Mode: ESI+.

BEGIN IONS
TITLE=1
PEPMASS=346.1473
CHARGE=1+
91.0543 100 C7H7+
346.1476 69 C19H24NO3S+ (precursor)
164.1071 14 C10H14NO+
238.0899 11 C12H16NO2S+
80.9481 6
92.0577 4
89.0599 3
198.1277 3
146.0964 3
87.0442 3
END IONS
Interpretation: Ion C19H24NO3S+; neutral C19H23NO3S, RDBE 9; structure open. Retention 135 s.

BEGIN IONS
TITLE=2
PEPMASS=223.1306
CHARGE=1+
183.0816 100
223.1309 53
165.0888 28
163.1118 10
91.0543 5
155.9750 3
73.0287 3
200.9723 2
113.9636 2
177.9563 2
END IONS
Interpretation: Unknown. Retention 137 s.

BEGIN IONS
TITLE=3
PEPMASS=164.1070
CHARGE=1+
164.1079 100 C10H14NO+ (precursor)
105.0700 75 C8H9+ (C2H5NO lost)
69.0702 50 C5H9+ (C5H5NO lost)
79.0016 34
93.0171 20
64.9861 10
100.0243 8
70.0736 7
57.0704 6 C4H9+
75.0067 6
END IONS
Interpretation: Ion formula C10H14NO+; adduct and structure open. Retention 139 s.

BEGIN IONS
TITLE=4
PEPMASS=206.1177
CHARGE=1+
164.1072 100 C10H14NO+ (C2H2O lost)
146.0965 23 C10H12N+ (C2H4O2 lost)
161.0996 20
122.0965 7 C8H12N+ (C4H4O2 lost)
165.1111 6
80.9480 2
206.1162 2 C12H16NO2+ (precursor)
188.1058 1
59.0496 1
69.0702 1
END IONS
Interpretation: C12H16NO2+; most likely C12H15NO2 as [M+H]+. No structure assigned. Retention 145 s.

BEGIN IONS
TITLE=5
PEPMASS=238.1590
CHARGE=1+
238.1593 100 C17H20N+ (precursor)
91.0543 92 C7H7+
197.0973 13
92.0576 3
146.0965 2
END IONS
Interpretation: Ion formula C17H20N+; adduct and structure open. Retention 151 s.

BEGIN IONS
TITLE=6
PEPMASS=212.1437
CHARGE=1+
212.1436 100 C15H18N+ (precursor)
91.0543 67 C7H7+
72.0809 5 C4H10N+
149.0596 4
105.0333 3
92.0578 3
82.9451 3
69.0702 2
150.0633 2
95.0854 2
END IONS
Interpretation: Ion formula C15H18N+; adduct and structure open. Retention 151 s.

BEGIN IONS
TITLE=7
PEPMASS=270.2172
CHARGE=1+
210.1855 100 C13H24NO+ (CH4N2O lost)
227.2121 20 C13H27N2O+ (HNCO lost)
91.0543 16 C7H7+
211.1889 7
148.1122 6 C10H14N+
95.0856 4
81.0700 3
109.1013 2
83.0857 2
67.0545 2
END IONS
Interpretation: C14H28N3O2+; most likely C14H27N3O2 as [M+H]+. No structure assigned. Retention 155 s.

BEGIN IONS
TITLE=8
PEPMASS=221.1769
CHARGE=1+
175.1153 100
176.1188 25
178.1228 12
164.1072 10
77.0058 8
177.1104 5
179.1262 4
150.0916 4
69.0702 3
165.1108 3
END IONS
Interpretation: Unassigned. Retention 155 s.

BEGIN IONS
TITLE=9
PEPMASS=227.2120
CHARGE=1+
210.1856 100 C13H24NO+ (NH3 lost)
187.1154 38
91.0543 30 C7H7+
69.0702 13 C5H9+
227.2124 9 C13H27N2O+ (precursor)
211.1888 9
92.0576 8
95.0857 8 C7H11+
81.0701 7 C6H9+
159.1206 7
END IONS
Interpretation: Ion formula C13H27N2O+; adduct and structure open. Retention 156 s.

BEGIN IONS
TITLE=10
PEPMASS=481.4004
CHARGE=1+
58.0657 100 C3H8N+
481.4005 91 C28H53N2O4+ (precursor)
140.1436 57 C9H18N+ from *C1CC(C)(C)NC(C)(C)C1
123.1170 13 C9H15+
342.2646 10 C19H36NO4+ from *OC(=O)CCCCCCCCC(=O)OC1CC(C)(C)NC(C)(C)C1
84.0810 7 C5H10N+ tetrahydropyridinium (piperidine type)
81.0702 6 C6H9+
89.0600 4
133.0864 3
141.1471 2
END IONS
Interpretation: Neutral formula C28H52N2O4 ([M+H]+); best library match Bis(2,2,6,6-tetramethyl-4-piperidyl)sebacate, SMILES CC1(C)CC(OC(=O)CCCCCCCCC(=O)OC2CC(C)(C)NC(C)(C)C2)CC(C)(C)N1. Retention 160 s.

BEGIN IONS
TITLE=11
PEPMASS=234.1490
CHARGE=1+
192.1385 100 C12H18NO+ (C2H2O lost)
178.1228 38 C11H16NO+ (C3H4O lost)
136.1122 15 C9H14N+ (C5H6O2 lost)
160.1123 14 C11H14N+ (C3H6O2 lost)
193.1421 8
57.0340 6 C3H5O+
164.1072 3
176.1070 3
234.1488 3 C14H20NO2+ (precursor)
188.1198 2
END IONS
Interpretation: Ion formula C14H20NO2+; adduct and structure open. Retention 162 s.

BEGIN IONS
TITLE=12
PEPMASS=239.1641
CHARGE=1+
123.0805 100 C8H11O+
91.0543 36 C7H7+
121.1012 24 C9H13+
101.0598 14 C5H9O2+
163.1120 10 C11H15O+ (C3H8O2 lost)
142.1228 10
138.0495 7
181.1225 7 C11H17O2+ (C3H6O lost)
139.1120 7 C9H15O+
239.1628 6 C14H23O3+ (precursor)
END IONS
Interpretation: Ion formula C14H23O3+; adduct and structure open. Retention 174 s.

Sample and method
Source given for the study: environmental samples
MS platform: Q Exactive
Preparation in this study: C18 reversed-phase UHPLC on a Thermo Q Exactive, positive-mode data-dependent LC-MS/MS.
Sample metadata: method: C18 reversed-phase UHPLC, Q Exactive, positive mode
Project: EMP 500 Metabolomics
